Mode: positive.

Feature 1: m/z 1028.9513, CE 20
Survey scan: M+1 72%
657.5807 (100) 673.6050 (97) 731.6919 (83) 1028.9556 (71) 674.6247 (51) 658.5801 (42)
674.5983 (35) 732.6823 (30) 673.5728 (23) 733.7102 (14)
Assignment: Composition C66H126NO6+; not identified further. (p = 0.99). Eluted at 694 s.
Annotated peaks: 1028.9556: precursor; 733.7102: C48H93O4+; 732.6823: C47H90NO4+; 731.6919: C48H91O4+; 674.6247: C44H82O4+•; 673.5728: C43H77O5+; 658.5801: C42H76NO4+; 657.5807: C43H77O4+

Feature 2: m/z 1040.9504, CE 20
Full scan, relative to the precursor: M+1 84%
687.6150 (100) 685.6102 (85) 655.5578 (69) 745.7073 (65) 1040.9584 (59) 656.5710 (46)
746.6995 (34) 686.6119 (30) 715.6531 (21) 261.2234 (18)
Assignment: Composition C67H126NO6+; not identified further. (p = 0.95). Eluted at 694 s.
Annotated peaks: 1040.9584: precursor; 746.6995: C48H92NO4+; 745.7073: C49H93O4+; 687.6150: C44H81NO4+•; 685.6102: C45H81O4+; 656.5710: C43H76O4+•

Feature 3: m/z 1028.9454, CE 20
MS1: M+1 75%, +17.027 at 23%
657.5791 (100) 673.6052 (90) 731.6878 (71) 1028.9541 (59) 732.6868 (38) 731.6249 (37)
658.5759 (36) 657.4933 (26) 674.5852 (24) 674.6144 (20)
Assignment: Unknown. Eluted at 696 s.

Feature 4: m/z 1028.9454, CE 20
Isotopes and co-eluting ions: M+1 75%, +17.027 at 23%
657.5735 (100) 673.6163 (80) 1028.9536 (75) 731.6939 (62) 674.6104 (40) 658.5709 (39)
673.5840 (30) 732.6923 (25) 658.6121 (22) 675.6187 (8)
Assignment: Not annotated. Eluted at 696 s.

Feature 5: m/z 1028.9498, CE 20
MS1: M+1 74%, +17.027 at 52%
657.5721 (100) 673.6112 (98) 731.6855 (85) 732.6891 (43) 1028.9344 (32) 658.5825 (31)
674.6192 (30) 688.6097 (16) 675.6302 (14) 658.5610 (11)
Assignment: Composition C66H126NO6+; not identified further. (p = 0.99). Eluted at 697 s.
Annotated peaks: 732.6891: C47H90NO4+; 675.6302: C44H83O4+; 674.6192: C44H82O4+•; 673.6112: C44H81O4+; 657.5721: C42H75NO4+•

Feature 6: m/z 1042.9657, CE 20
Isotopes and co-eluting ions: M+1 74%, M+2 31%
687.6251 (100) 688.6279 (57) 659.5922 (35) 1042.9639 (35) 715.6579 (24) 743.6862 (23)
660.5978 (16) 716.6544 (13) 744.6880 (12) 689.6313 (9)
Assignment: Composition C67H128NO6+; not identified further. Likely class: Glycerolipids. (p = 1.00). Eluted at 697 s.
Annotated peaks: 1042.9639: precursor; 744.6880: C48H90NO4+; 716.6544: C46H86NO4+; 715.6579: C47H87O4+; 688.6279: C44H82NO4+; 687.6251: C45H83O4+

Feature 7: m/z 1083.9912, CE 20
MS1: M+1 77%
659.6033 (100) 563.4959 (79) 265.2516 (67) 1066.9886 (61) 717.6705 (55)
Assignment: Composition C69H131N2O6+; not identified further. This ion alone may not settle the call. (p = 0.95). Eluted at 700 s.
Annotated peaks: 717.6705: C42H89N2O6+; 265.2516: C18H33O+

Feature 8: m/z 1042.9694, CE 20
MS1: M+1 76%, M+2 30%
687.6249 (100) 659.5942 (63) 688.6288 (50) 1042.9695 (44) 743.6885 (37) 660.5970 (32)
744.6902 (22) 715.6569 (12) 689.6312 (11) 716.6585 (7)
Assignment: Composition C67H128NO6+; not identified further. Likely class: Glycerolipids. (p = 1.00). Eluted at 701 s.
Annotated peaks: 1042.9695: precursor; 744.6902: C48H90NO4+; 743.6885: C49H91O4+; 716.6585: C46H86NO4+; 715.6569: C47H87O4+; 687.6249: C45H83O4+; 659.5942: C43H79O4+

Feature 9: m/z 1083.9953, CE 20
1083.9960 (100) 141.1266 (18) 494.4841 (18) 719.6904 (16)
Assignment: Composition C69H131N2O6+; not identified further. This ion alone may not settle the call. (p = 0.95). Eluted at 702 s.
Annotated peaks: 1083.9960: precursor; 719.6904: C47H91O4+; 494.4841: C36H62+•; 141.1266: C9H17O+

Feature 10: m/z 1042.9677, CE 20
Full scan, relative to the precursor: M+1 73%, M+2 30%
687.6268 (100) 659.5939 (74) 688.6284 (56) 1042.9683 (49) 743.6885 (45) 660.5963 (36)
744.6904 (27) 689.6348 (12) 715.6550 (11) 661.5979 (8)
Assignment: Composition C67H128NO6+; not identified further. (p = 1.00). Eluted at 702 s.
Annotated peaks: 1042.9683: precursor; 744.6904: C48H90NO4+; 743.6885: C49H91O4+; 689.6348: C44H83NO4+•; 687.6268: C45H83O4+; 659.5939: C43H79O4+

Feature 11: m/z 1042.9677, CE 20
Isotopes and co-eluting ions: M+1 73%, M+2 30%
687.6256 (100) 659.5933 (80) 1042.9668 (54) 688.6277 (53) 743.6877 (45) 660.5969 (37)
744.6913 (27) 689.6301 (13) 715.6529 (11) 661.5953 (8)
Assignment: Composition C67H128NO6+; not identified further. (p = 1.00). Eluted at 703 s.
Annotated peaks: 1042.9668: precursor; 743.6877: C49H91O4+; 688.6277: C44H82NO4+; 687.6256: C45H83O4+; 659.5933: C43H79O4+

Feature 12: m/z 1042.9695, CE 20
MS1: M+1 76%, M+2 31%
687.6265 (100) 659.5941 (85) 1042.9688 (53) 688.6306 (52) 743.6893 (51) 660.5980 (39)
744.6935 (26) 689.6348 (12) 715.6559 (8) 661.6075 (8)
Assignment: Best ion formula, uncertain: C67H128NO6+. Eluted at 704 s.
Annotated peaks: 1042.9688: precursor; 743.6893: C49H91O4+; 715.6559: C47H87O4+; 687.6265: C45H83O4+; 659.5941: C43H79O4+

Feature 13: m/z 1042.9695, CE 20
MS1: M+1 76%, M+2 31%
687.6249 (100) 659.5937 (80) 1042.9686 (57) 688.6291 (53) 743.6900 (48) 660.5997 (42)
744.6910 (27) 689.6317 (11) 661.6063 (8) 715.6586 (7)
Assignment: Composition C67H128NO6+; not identified further. Likely class: Glycerolipids. (p = 1.00). Eluted at 705 s.
Annotated peaks: 1042.9686: precursor; 744.6910: C48H90NO4+; 743.6900: C49H91O4+; 715.6586: C47H87O4+; 687.6249: C45H83O4+; 659.5937: C43H79O4+

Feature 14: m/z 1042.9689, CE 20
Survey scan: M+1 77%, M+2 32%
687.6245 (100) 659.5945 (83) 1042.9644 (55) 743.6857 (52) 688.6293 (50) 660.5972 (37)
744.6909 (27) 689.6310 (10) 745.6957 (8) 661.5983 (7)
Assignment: Unknown. Eluted at 706 s.

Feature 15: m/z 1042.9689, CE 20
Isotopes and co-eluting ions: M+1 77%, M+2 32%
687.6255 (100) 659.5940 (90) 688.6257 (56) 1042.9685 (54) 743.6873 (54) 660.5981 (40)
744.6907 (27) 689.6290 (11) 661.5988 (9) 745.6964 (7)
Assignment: Composition C67H128NO6+; not identified further. (p = 1.00). Eluted at 707 s.
Annotated peaks: 1042.9685: precursor; 744.6907: C48H90NO4+; 743.6873: C49H91O4+; 688.6257: C44H82NO4+; 687.6255: C45H83O4+; 659.5940: C43H79O4+

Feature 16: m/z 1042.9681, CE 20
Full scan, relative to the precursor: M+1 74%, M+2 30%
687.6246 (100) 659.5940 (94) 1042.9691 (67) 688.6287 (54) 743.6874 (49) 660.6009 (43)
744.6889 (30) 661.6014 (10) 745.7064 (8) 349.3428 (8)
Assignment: Composition C67H128NO6+; not identified further. (p = 1.00). Eluted at 708 s.
Annotated peaks: 1042.9691: precursor; 745.7064: C49H93O4+; 744.6889: C48H90NO4+; 743.6874: C49H91O4+; 687.6246: C45H83O4+; 659.5940: C43H79O4+

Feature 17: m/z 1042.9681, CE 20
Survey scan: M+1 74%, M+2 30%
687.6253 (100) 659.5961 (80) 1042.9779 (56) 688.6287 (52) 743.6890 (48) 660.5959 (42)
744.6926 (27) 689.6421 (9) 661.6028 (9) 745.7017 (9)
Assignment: Composition C67H128NO6+; not identified further. Likely class: Glycerolipids. (p = 1.00). Eluted at 708 s.
Annotated peaks: 1042.9779: precursor; 743.6890: C49H91O4+; 689.6421: C45H85O4+; 687.6253: C45H83O4+; 660.5959: C42H78NO4+; 659.5961: C43H79O4+

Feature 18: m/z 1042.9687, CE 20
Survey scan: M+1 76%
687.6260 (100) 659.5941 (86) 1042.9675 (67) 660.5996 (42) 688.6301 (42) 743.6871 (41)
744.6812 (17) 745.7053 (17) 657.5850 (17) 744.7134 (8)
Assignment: Best ion formula, uncertain: C67H128NO6+. Eluted at 709 s.
Annotated peaks: 1042.9675: precursor; 745.7053: C49H93O4+; 743.6871: C49H91O4+; 687.6260: C45H83O4+; 659.5941: C43H79O4+; 657.5850: C43H77O4+

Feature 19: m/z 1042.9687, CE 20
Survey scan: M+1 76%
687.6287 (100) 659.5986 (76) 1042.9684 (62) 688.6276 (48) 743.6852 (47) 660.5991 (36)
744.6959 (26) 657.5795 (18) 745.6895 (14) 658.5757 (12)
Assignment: Composition C67H128NO6+; not identified further. (p = 1.00). Eluted at 709 s.
Annotated peaks: 1042.9684: precursor; 744.6959: C49H92O4+•; 688.6276: C44H82NO4+; 687.6287: C45H83O4+; 659.5986: C43H79O4+; 658.5757: C42H76NO4+; 657.5795: C43H77O4+

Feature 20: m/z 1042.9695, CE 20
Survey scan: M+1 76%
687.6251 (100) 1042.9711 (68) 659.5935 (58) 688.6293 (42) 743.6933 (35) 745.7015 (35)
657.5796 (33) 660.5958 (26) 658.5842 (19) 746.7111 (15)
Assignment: Composition C67H128NO6+; not identified further. (p = 1.00). Eluted at 710 s.
Annotated peaks: 1042.9711: precursor; 743.6933: C49H91O4+; 687.6251: C45H83O4+; 659.5935: C43H79O4+; 657.5796: C43H77O4+

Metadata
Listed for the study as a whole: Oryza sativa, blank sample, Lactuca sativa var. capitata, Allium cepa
Acquired on: Waters Xevo G2 Q-Tof
This injection: tissue: seed; organism: Brassica napus
Title: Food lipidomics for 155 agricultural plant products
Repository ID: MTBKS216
